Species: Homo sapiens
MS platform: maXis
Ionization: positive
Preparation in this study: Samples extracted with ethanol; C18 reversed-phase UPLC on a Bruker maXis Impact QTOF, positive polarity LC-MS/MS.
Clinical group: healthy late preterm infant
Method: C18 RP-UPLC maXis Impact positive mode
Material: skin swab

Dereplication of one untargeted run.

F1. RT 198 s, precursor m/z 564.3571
# 50-100%
89.058 [C4H9O2+], 133.085 [C6H13O3+], 177.112 [C8H17O4+]
# 10-50%
249.112, 267.156, 337.104, 338.109, 547.333 [C24H51O13+]
# 0-10%
131.071 [C6H11O3+], 175.100, 178.113, 265.161 [C19H21O+], 548.332 [C23H50NO13+], 564.358 [C24H54NO13+ (precursor)]
Result: Tentative: dodecaethylene glycol (C24H50O13, [M+NH4]+), OCCOCCOCCOCCOCCOCCOCCOCCOCCOCCOCCOCCO, or a close isomer. Compound class: Organic oxygen compounds / Organooxygen compounds.

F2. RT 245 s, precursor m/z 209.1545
# 50-100%
105.033 [C7H5O+], 149.060
# 10-50%
95.048 [C6H7O+]
# 0-10%
77.038 [C6H5+], 106.036, 150.067
Result: Composition C13H21O2+; not identified further.

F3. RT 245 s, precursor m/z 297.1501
# 50-100%
215.023, 225.091 [C15H13O2+]
# 10-50%
107.049 [C7H7O+], 119.048 [C8H7O+], 120.057, 129.070 [C10H9+], 133.064 [C9H9O+], 135.044 [C8H7O2+], 144.090, 149.060 [C9H9O2+], 179.001, 197.015, 227.106 [C15H15O2+], 279.138 [C19H19O2+]
Result: Composition C19H21O3+; not identified further.

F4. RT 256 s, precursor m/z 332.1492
# 50-100%
149.059 [C9H9O2+ (*CCOC(=O)c1ccccc1)]
# 10-50%
105.033 [C7H5O+ benzoyl]
# 0-10%
150.061, 209.117 [C12H17O3+]
Result: Diethylene glycol dibenzoate, O=C(OCCOCCOC(=O)c1ccccc1)c1ccccc1; C18H18O5, [M+NH4]+. No standard was run. Class: Benzene and substituted derivatives.
Chance of each structure for C18H18O5 [M+NH4]+: 0.97 Diethylene glycol dibenzoate, O=C(OCCOCCOC(=O)c1ccccc1)c1ccccc1; 0.03 something else

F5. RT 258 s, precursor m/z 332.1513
# 50-100%
149.060 [C9H9O2+ (*CCOC(=O)c1ccccc1)]
# 10-50%
105.033 [C7H5O+ benzoyl]
# 0-10%
150.063, 209.114
Result: Diethylene glycol dibenzoate, O=C(OCCOCCOC(=O)c1ccccc1)c1ccccc1; C18H18O5, [M+NH4]+. No standard was run. Class: Benzene and substituted derivatives.
Chance of each structure for C18H18O5 [M+NH4]+: 0.97 Diethylene glycol dibenzoate, O=C(OCCOCCOC(=O)c1ccccc1)c1ccccc1; 0.03 something else

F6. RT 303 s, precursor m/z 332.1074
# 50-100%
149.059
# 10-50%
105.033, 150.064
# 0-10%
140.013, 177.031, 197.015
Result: Unassigned.

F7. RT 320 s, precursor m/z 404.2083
# 50-100%
105.069 [C8H9+], 121.065 [C8H9O+]
# 10-50%
93.068, 106.074, 129.054 [C6H9O3+]
# 0-10%
69.033 [C4H5O+], 83.050 [C5H7O+], 91.052 [C7H7+], 111.045 [C6H7O2+], 119.051 [C8H7O+], 122.068, 147.064 [C6H11O4+], 163.071, 373.094
Result: Composition C22H30NO6+; not identified further.

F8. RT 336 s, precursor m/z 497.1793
# 50-100%
497.179 [C25H30NaO9+ (precursor)]
# 10-50%
233.081, 261.111
# 0-10%
157.087 [C8H13O3+], 197.013, 215.027, 262.115, 267.049, 277.069, 285.066, 303.030, 305.097 [C14H18NaO6+], 381.099 [C19H18NaO7+], 382.100
Result: Ion C25H30NaO9+, likely [M+Na]+ of C25H30O9; structure open. Class: Benzene and substituted derivatives.

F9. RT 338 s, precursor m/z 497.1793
# 50-100%
497.178 [C25H30NaO9+ (precursor)]
# 10-50%
233.079, 381.094 [C19H18NaO7+]
# 0-10%
89.056, 105.034 [C7H5O+], 149.064, 157.085, 234.079, 261.111, 285.064 [C12H13O8+], 305.098 [C14H18NaO6+], 306.099, 382.099, 495.199
Result: Ion C25H30NaO9+, likely [M+Na]+ of C25H30O9; structure open. Class: Benzene and substituted derivatives.

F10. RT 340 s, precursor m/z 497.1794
# 50-100%
497.179 [C25H30NaO9+ (precursor)]
# 10-50%
233.080, 381.095 [C19H18NaO7+]
# 0-10%
234.083, 261.111, 277.071, 305.101, 382.100
Result: Ion C25H30NaO9+, likely [M+Na]+ of C25H30O9; structure open. Class: Benzene and substituted derivatives.
